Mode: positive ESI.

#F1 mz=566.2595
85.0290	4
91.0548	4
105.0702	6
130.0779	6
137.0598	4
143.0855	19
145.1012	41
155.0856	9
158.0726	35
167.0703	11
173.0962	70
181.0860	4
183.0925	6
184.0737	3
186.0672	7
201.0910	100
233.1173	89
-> Ion C28H40NO11+, likely [M+NH4]+ of C28H36O11; structure open. Class: Lignan glycosides. (p = 0.99). Energy setting: 27.5.

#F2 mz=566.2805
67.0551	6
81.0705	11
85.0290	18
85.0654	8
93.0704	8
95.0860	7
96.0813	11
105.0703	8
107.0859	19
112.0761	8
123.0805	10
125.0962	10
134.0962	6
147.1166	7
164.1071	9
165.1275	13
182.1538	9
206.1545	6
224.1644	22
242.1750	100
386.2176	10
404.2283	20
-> Tentative composition C25H44NO13+. (p = 0.90). Energy setting: 27.5.

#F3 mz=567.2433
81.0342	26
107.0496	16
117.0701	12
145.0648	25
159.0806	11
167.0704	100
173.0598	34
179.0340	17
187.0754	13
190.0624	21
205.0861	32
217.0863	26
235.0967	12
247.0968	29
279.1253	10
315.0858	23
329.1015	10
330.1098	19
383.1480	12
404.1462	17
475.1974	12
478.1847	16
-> Fragments: 247.0968 C14H15O4+, 205.0861 C12H13O3+, 173.0598 C11H9O2+, 167.0704 C9H11O3+. Ion C28H39O12+, likely [M+H]+ of C28H38O12; structure open. (p = 0.99). Energy setting: 27.5.
Possible structures for C28H38O12 [M+H]+ (probability): COc1cc(C2OCC3C(c4cc(OC)c(OC(CO)CO)c(OC)c4)OCC23)cc(OC)c1OC(CO)CO (in silico), p=0.12; other, p=0.88

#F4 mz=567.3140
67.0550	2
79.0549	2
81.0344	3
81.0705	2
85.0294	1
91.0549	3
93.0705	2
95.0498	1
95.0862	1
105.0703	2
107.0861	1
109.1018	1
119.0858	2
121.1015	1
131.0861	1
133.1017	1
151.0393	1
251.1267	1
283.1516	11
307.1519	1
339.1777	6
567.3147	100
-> Ion C28H48NaO10+, likely [M+Na]+ of C28H48O10; structure open. (p = 0.94). Energy setting: 27.5.

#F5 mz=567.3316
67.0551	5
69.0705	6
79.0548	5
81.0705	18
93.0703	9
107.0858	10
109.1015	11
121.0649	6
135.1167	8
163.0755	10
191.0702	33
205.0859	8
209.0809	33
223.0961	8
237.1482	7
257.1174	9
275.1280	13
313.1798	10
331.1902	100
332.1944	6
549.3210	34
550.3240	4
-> Assigned ions: 549.3210 C34H45O6+, 331.1902 C20H27O4+, 209.0809 C11H13O4+, 191.0702 C11H11O3+. Composition C34H47O7+; not identified further. (p = 0.94). Energy setting: 27.5.

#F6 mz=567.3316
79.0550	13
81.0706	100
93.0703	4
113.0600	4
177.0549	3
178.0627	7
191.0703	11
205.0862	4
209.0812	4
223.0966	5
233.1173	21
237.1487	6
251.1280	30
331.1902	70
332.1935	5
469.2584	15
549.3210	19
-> Composition C34H47O7+; not identified further. (p = 0.94). Energy setting: 27.5.

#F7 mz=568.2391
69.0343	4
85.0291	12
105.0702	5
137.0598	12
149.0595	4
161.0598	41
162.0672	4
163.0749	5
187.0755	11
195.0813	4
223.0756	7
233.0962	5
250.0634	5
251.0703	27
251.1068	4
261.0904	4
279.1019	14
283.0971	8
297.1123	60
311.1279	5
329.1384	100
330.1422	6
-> Ion C27H38NO12+, likely [M+NH4]+ of C27H34O12; structure open. (p = 0.94). Energy setting: 27.5.

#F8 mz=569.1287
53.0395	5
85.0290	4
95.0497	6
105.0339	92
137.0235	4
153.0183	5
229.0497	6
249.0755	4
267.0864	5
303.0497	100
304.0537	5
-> Composition C28H25O13+; not identified further. Class: Flavonoids. (p = 1.00). Energy setting: 27.5.

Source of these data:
Species named by the depositors: Callistemon rigidus
Instrument: Q Exactive
Data set: Reference metabolome of Callistemon rigidus, several tissues, redundant spectra removed
